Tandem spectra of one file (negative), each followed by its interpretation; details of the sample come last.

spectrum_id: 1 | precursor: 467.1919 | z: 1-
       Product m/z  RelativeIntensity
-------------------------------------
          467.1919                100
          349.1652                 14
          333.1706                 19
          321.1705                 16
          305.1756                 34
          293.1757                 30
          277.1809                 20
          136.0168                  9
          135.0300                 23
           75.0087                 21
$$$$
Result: C23H31O10-; most likely C23H32O10 as [M-H]-. No structure assigned. Estimated probability 0.75. CE 27.5.
Peak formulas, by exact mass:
- 467.1919 = C23H31O10- precursor
- 349.1652 = C19H25O6-
- 333.1706 = C19H25O5-
- 321.1705 = C18H25O5-
- 305.1756 = C18H25O4-
- 293.1757 = C17H25O4-
- 277.1809 = C17H25O3-
- 136.0168 = C7H4O3-•
- 135.0300 = C4H7O5-
- 75.0087 = C2H3O3-

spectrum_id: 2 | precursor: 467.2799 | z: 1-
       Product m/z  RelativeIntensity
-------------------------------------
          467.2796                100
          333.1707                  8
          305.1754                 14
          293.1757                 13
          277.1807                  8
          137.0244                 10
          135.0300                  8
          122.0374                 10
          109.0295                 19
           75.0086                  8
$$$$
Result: C29H39O5-; most likely C29H40O5 as [M-H]-. No structure assigned. Estimated probability 0.88. CE 27.5.
Peak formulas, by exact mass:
- 467.2796 = C29H39O5- precursor
- 333.1707 = C19H25O5-
- 305.1754 = C18H25O4-
- 293.1757 = C17H25O4-
- 277.1807 = C17H25O3-
- 137.0244 = C7H5O3-
- 135.0300 = C4H7O5-
- 122.0374 = C7H6O2-•
- 109.0295 = C6H5O2-
- 75.0086 = C2H3O3-

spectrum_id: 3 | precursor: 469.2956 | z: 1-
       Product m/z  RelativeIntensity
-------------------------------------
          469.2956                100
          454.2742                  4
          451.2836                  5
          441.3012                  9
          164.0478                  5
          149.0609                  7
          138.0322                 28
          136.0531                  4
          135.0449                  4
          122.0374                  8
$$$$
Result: C29H41O5-; most likely C29H42O5 as [M-H]-. No structure assigned. Estimated probability 0.99. CE 27.5.
Peak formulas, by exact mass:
- 469.2956 = C29H41O5- precursor
- 454.2742 = C28H38O5-•
- 441.3012 = C28H41O4- (CO lost)
- 164.0478 = C9H8O3-•
- 149.0609 = C9H9O2-
- 138.0322 = C7H6O3-•
- 136.0531 = C8H8O2-•
- 135.0449 = C8H7O2-
- 122.0374 = C7H6O2-•

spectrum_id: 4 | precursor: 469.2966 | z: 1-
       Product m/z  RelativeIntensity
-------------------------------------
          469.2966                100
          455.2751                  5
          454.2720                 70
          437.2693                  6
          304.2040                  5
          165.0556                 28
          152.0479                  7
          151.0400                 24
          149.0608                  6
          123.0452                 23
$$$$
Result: C29H41O5-; most likely C29H42O5 as [M-H]-. No structure assigned. Estimated probability 0.99. CE 27.5.
Peak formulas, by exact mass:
- 469.2966 = C29H41O5- precursor
- 454.2720 = C28H38O5-•
- 437.2693 = C28H37O4- (CH4O lost)
- 165.0556 = C9H9O3-
- 152.0479 = C8H8O3-•
- 151.0400 = C8H7O3-
- 149.0608 = C9H9O2-
- 123.0452 = C7H7O2-

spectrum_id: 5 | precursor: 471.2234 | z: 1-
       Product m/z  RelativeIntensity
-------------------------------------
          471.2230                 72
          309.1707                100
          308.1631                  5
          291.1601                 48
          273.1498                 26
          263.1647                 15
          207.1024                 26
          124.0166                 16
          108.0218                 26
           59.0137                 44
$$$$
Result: C23H35O10-; most likely C23H36O10 as [M-H]-. No structure assigned. Estimated probability 0.98. CE 27.5.
Peak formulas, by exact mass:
- 471.2230 = C23H35O10- precursor
- 309.1707 = C17H25O5-
- 291.1601 = C17H23O4-
- 273.1498 = C17H21O3-
- 263.1647 = C16H23O3-
- 207.1024 = C12H15O3-
- 124.0166 = C6H4O3-•
- 108.0218 = C6H4O2-•
- 59.0137 = C2H3O2-

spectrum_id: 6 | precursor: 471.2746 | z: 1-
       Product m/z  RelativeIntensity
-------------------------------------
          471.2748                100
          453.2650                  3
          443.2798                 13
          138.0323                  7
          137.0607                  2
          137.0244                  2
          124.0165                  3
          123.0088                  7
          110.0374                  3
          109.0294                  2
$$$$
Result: Ion formula C28H39O6-; adduct and structure open. Estimated probability 0.99. CE 27.5.
Peak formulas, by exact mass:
- 471.2748 = C28H39O6- precursor
- 453.2650 = C28H37O5- (H2O lost)
- 443.2798 = C27H39O5- (CO lost)
- 138.0323 = C7H6O3-•
- 137.0607 = C8H9O2-
- 137.0244 = C7H5O3-
- 124.0165 = C6H4O3-•
- 110.0374 = C6H6O2-•
- 109.0294 = C6H5O2-

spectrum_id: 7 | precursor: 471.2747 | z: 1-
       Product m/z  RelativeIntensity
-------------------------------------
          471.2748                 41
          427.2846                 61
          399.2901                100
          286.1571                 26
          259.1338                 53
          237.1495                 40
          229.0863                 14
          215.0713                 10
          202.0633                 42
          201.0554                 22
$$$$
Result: Ion formula C28H39O6-; adduct and structure open. Estimated probability 0.90. CE 27.5.
Peak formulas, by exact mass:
- 471.2748 = C28H39O6- precursor
- 427.2846 = C27H39O4- (CO2 lost)
- 399.2901 = C26H39O3- (C2O3 lost)
- 286.1571 = C18H22O3-•
- 259.1338 = C16H19O3-
- 237.1495 = C14H21O3-
- 229.0863 = C14H13O3-
- 215.0713 = C13H11O3-
- 202.0633 = C12H10O3-•
- 201.0554 = C12H9O3-

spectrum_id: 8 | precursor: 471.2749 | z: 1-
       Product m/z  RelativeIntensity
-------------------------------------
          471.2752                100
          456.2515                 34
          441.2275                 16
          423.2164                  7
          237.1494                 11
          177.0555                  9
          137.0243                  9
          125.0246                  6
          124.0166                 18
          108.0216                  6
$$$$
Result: Ion formula C28H39O6-; adduct and structure open. Estimated probability 1.00. CE 27.5.
Peak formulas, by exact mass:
- 471.2752 = C28H39O6- precursor
- 456.2515 = C27H36O6-•
- 441.2275 = C26H33O6- (C2H6 lost)
- 237.1494 = C14H21O3-
- 177.0555 = C10H9O3-
- 137.0243 = C7H5O3-
- 125.0246 = C6H5O3-
- 124.0166 = C6H4O3-•
- 108.0216 = C6H4O2-•

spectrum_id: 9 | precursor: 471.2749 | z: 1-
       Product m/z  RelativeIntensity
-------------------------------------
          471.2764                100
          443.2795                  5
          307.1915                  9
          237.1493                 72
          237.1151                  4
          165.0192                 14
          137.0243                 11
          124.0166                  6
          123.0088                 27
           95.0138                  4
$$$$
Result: Ion formula probably C28H39O6-. Estimated probability 0.84. CE 27.5.
Peak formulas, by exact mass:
- 471.2764 = C28H39O6- precursor
- 443.2795 = C27H39O5- (CO lost)
- 307.1915 = C18H27O4-
- 237.1493 = C14H21O3-
- 165.0192 = C8H5O4-
- 137.0243 = C7H5O3-
- 95.0138 = C5H3O2-

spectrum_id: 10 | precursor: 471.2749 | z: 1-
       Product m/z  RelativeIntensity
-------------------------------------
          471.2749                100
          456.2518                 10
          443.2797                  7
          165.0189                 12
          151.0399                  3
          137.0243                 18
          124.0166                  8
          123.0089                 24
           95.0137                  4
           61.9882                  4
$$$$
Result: Ion formula C28H39O6-; adduct and structure open. Estimated probability 0.97. CE 27.5.
Peak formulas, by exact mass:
- 471.2749 = C28H39O6- precursor
- 456.2518 = C27H36O6-•
- 443.2797 = C27H39O5- (CO lost)
- 165.0189 = C8H5O4-
- 151.0399 = C8H7O3-
- 137.0243 = C7H5O3-
- 124.0166 = C6H4O3-•
- 95.0137 = C5H3O2-

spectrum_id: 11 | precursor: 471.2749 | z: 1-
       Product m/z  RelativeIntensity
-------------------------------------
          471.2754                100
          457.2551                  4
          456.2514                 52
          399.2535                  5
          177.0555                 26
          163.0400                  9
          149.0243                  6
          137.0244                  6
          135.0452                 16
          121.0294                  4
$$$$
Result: Ion formula C28H39O6-; adduct and structure open. Estimated probability 1.00. CE 27.5.
Peak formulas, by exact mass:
- 471.2754 = C28H39O6- precursor
- 456.2514 = C27H36O6-•
- 399.2535 = C25H35O4- (C3H4O2 lost)
- 177.0555 = C10H9O3-
- 163.0400 = C9H7O3-
- 149.0243 = C8H5O3-
- 137.0244 = C7H5O3-
- 135.0452 = C8H7O2-
- 121.0294 = C7H5O2-

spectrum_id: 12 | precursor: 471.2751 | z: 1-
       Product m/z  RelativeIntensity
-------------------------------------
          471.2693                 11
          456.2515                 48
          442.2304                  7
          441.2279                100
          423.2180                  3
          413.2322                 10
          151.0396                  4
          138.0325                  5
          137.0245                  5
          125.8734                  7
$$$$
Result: Ion formula probably C28H39O6-. Estimated probability 0.63. CE 27.5.
Peak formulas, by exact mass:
- 456.2515 = C27H36O6-•
- 441.2279 = C26H33O6- (C2H6 lost)
- 413.2322 = C25H33O5- (C3H6O lost)
- 151.0396 = C8H7O3-
- 137.0245 = C7H5O3-

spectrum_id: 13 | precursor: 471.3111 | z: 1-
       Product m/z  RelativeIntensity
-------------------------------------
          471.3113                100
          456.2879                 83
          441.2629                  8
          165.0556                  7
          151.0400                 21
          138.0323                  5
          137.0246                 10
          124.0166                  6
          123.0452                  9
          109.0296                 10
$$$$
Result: C29H43O5-; most likely C29H44O5 as [M-H]-. No structure assigned. Estimated probability 0.99. CE 27.5.
Peak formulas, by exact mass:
- 471.3113 = C29H43O5- precursor
- 456.2879 = C28H40O5-•
- 165.0556 = C9H9O3-
- 151.0400 = C8H7O3-
- 137.0246 = C7H5O3-
- 123.0452 = C7H7O2-
- 109.0296 = C6H5O2-

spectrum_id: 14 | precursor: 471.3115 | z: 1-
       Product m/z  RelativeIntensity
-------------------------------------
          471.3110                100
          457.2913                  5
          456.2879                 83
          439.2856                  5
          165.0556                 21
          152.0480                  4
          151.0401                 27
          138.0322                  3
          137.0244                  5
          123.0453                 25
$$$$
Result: C29H43O5-; most likely C29H44O5 as [M-H]-. No structure assigned. Estimated probability 0.98. CE 27.5.
Peak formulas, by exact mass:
- 471.3110 = C29H43O5- precursor
- 456.2879 = C28H40O5-•
- 439.2856 = C28H39O4- (CH4O lost)
- 165.0556 = C9H9O3-
- 151.0401 = C8H7O3-
- 137.0244 = C7H5O3-
- 123.0453 = C7H7O2-

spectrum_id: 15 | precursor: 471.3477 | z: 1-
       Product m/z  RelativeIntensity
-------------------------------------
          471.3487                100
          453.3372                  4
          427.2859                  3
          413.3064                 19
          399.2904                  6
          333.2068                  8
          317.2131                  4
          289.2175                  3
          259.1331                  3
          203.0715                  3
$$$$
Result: Ion formula C30H47O4-; adduct and structure open. Estimated probability 1.00. CE 27.5.
Peak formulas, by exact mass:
- 471.3487 = C30H47O4- precursor
- 453.3372 = C30H45O3- (H2O lost)
- 427.2859 = C27H39O4- (C3H8 lost)
- 413.3064 = C27H41O3- (C3H6O lost)
- 399.2904 = C26H39O3- (C4H8O lost)
- 333.2068 = C20H29O4-
- 317.2131 = C20H29O3-
- 289.2175 = C19H29O2-
- 203.0715 = C12H11O3-

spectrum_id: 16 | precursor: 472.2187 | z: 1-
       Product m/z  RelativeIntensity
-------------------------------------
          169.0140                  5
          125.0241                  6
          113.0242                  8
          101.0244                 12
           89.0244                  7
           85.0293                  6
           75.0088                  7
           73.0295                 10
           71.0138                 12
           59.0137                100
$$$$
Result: Ion formula C22H34NO10-; adduct and structure open. Estimated probability 0.95. CE 27.5.
Peak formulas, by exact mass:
- 169.0140 = C7H5O5-
- 125.0241 = C6H5O3-
- 113.0242 = C5H5O3-
- 101.0244 = C4H5O3-
- 89.0244 = C3H5O3-
- 85.0293 = C4H5O2-
- 75.0088 = C2H3O3-
- 73.0295 = C3H5O2-
- 71.0138 = C3H3O2-
- 59.0137 = C2H3O2-

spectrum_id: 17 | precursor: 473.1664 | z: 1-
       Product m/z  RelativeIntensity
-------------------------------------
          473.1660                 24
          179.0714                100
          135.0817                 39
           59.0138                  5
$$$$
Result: C21H29O12-; most likely C21H30O12 as [M-H]-. No structure assigned. Estimated probability 0.99. CE 27.5.
Peak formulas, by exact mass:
- 473.1660 = C21H29O12- precursor
- 179.0714 = C10H11O3-
- 135.0817 = C9H11O-
- 59.0138 = C2H3O2-

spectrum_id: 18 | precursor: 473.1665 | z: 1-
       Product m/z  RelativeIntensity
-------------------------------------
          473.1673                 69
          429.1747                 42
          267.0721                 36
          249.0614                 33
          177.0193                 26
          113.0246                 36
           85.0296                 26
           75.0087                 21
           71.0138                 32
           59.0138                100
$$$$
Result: C21H29O12-; most likely C21H30O12 as [M-H]-. No structure assigned. Estimated probability 0.98. CE 27.5.
Peak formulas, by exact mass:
- 473.1673 = C21H29O12- precursor
- 267.0721 = C9H15O9-
- 249.0614 = C9H13O8-
- 177.0193 = C9H5O4-
- 113.0246 = C5H5O3-
- 85.0296 = C4H5O2-
- 75.0087 = C2H3O3-
- 71.0138 = C3H3O2-
- 59.0138 = C2H3O2-

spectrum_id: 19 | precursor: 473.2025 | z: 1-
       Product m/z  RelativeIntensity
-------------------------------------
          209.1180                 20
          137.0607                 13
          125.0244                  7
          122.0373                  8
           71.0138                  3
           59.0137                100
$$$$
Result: C22H33O11-; most likely C22H34O11 as [M-H]-. No structure assigned. Estimated probability 0.93. CE 27.5.
Peak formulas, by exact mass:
- 209.1180 = C12H17O3-
- 137.0607 = C8H9O2-
- 125.0244 = C6H5O3-
- 59.0137 = C2H3O2-

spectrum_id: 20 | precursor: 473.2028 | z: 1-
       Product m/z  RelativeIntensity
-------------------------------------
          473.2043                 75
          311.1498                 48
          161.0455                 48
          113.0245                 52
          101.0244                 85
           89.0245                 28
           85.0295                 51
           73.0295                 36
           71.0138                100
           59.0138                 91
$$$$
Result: Ion formula C22H33O11-; adduct and structure open. Estimated probability 1.00. CE 27.5.
Peak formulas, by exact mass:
- 473.2043 = C22H33O11- precursor
- 311.1498 = C16H23O6-
- 161.0455 = C6H9O5-
- 113.0245 = C5H5O3-
- 101.0244 = C4H5O3-
- 89.0245 = C3H5O3-
- 85.0295 = C4H5O2-
- 73.0295 = C3H5O2-
- 71.0138 = C3H3O2-
- 59.0138 = C2H3O2-

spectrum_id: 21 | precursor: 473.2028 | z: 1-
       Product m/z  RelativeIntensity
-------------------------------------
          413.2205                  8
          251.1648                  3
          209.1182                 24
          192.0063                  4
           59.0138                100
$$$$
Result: C22H33O11-; most likely C22H34O11 as [M-H]-. No structure assigned. Estimated probability 0.92. CE 27.5.
Peak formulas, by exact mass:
- 209.1182 = C12H17O3-
- 59.0138 = C2H3O2-

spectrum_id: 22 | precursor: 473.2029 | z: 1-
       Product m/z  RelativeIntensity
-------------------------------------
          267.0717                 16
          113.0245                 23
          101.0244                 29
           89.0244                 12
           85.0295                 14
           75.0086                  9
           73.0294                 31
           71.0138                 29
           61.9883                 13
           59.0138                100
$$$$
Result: Ion formula C22H33O11-; adduct and structure open. Estimated probability 1.00. CE 27.5.
Peak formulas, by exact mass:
- 267.0717 = C9H15O9-
- 113.0245 = C5H5O3-
- 101.0244 = C4H5O3-
- 89.0244 = C3H5O3-
- 85.0295 = C4H5O2-
- 75.0086 = C2H3O3-
- 73.0294 = C3H5O2-
- 71.0138 = C3H3O2-
- 59.0138 = C2H3O2-

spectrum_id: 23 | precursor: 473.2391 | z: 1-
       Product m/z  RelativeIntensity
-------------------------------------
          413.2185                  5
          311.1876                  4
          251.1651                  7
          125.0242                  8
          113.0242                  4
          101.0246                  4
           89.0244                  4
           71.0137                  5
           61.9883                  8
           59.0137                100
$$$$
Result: Ion formula probably C23H37O10-. Estimated probability 0.83. CE 27.5.
Peak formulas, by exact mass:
- 413.2185 = C21H33O8- (C2H4O2 lost)
- 311.1876 = C17H27O5-
- 251.1651 = C15H23O3-
- 125.0242 = C6H5O3-
- 89.0244 = C3H5O3-
- 71.0137 = C3H3O2-
- 59.0137 = C2H3O2-

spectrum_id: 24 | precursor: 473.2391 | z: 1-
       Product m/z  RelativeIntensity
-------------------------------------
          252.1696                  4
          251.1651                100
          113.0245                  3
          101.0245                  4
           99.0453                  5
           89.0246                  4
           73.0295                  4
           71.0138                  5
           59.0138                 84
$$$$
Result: Ion formula probably C23H37O10-. Estimated probability 0.83. CE 27.5.
Peak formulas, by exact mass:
- 251.1651 = C15H23O3-
- 101.0245 = C4H5O3-
- 99.0453 = C5H7O2-
- 89.0246 = C3H5O3-
- 73.0295 = C3H5O2-
- 71.0138 = C3H3O2-
- 59.0138 = C2H3O2-

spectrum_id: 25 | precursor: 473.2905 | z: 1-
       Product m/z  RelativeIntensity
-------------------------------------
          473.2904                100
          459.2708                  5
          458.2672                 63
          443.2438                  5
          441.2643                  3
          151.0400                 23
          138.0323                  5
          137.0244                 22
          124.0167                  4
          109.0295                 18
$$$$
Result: C28H41O6-; most likely C28H42O6 as [M-H]-. No structure assigned. Estimated probability 0.99. CE 27.5.
Peak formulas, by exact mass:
- 473.2904 = C28H41O6- precursor
- 458.2672 = C27H38O6-•
- 443.2438 = C26H35O6- (C2H6 lost)
- 441.2643 = C27H37O5- (CH4O lost)
- 151.0400 = C8H7O3-
- 137.0244 = C7H5O3-
- 109.0295 = C6H5O2-

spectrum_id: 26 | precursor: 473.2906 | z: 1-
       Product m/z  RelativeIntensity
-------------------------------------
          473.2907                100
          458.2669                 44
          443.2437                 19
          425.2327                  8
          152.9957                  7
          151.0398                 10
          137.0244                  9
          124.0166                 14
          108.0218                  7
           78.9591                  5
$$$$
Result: C28H41O6-; most likely C28H42O6 as [M-H]-. No structure assigned. Estimated probability 0.96. CE 27.5.
Peak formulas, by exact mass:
- 473.2907 = C28H41O6- precursor
- 458.2669 = C27H38O6-•
- 443.2437 = C26H35O6- (C2H6 lost)
- 425.2327 = C26H33O5- (C2H8O lost)
- 151.0398 = C8H7O3-
- 137.0244 = C7H5O3-
- 124.0166 = C6H4O3-•
- 108.0218 = C6H4O2-•

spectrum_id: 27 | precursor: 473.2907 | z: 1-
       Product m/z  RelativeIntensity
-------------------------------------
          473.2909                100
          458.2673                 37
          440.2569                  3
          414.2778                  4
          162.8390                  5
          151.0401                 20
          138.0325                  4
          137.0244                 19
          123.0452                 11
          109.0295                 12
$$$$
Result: C28H41O6-; most likely C28H42O6 as [M-H]-. No structure assigned. Class: Phenols. Estimated probability 0.98. CE 27.5.
Peak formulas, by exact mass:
- 473.2909 = C28H41O6- precursor
- 458.2673 = C27H38O6-•
- 414.2778 = C26H38O4-•
- 151.0401 = C8H7O3-
- 138.0325 = C7H6O3-•
- 137.0244 = C7H5O3-
- 123.0452 = C7H7O2-
- 109.0295 = C6H5O2-

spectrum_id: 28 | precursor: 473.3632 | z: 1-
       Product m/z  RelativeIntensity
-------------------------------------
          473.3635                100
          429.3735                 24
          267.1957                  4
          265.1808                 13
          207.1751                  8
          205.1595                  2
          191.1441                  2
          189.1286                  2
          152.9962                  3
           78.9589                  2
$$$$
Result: Ion formula C30H49O4-; adduct and structure open. Estimated probability 0.98. CE 27.5.
Peak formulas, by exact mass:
- 473.3635 = C30H49O4- precursor
- 429.3735 = C29H49O2- (CO2 lost)
- 267.1957 = C16H27O3-
- 265.1808 = C16H25O3-
- 207.1751 = C14H23O-
- 205.1595 = C14H21O-
- 191.1441 = C13H19O-
- 189.1286 = C13H17O-

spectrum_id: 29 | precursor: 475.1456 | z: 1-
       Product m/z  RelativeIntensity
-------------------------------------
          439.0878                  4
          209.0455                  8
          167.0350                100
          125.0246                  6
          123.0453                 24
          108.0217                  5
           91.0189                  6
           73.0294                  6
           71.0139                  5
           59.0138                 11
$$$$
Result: C20H27O13-; most likely C20H28O13 as [M-H]-. No structure assigned. Class: Organooxygen compounds. Estimated probability 0.96. CE 27.5.
Structure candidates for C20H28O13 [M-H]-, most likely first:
- CC(=O)c1c(O)cc(OC2OC(CO)C(O)C(O)C2OC2OC(C)C(O)C(O)C2O)cc1O 0.30
- other 0.70
Peak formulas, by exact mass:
- 209.0455 = C10H9O5-
- 167.0350 = C8H7O4-
- 125.0246 = C6H5O3-
- 123.0453 = C7H7O2-
- 73.0294 = C3H5O2-
- 71.0139 = C3H3O2-
- 59.0138 = C2H3O2-

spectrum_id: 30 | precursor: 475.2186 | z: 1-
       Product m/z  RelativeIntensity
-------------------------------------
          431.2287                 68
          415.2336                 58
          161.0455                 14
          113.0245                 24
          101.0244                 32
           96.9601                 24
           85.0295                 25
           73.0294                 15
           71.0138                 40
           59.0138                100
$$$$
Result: C22H35O11-; most likely C22H36O11 as [M-H]-. No structure assigned. Estimated probability 0.91. CE 27.5.
Peak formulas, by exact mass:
- 431.2287 = C21H35O9- (CO2 lost)
- 161.0455 = C6H9O5-
- 113.0245 = C5H5O3-
- 101.0244 = C4H5O3-
- 85.0295 = C4H5O2-
- 73.0294 = C3H5O2-
- 71.0138 = C3H3O2-
- 59.0138 = C2H3O2-

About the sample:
Species named by the depositors: Ardisia japonica
Acquired on: Q Exactive
Data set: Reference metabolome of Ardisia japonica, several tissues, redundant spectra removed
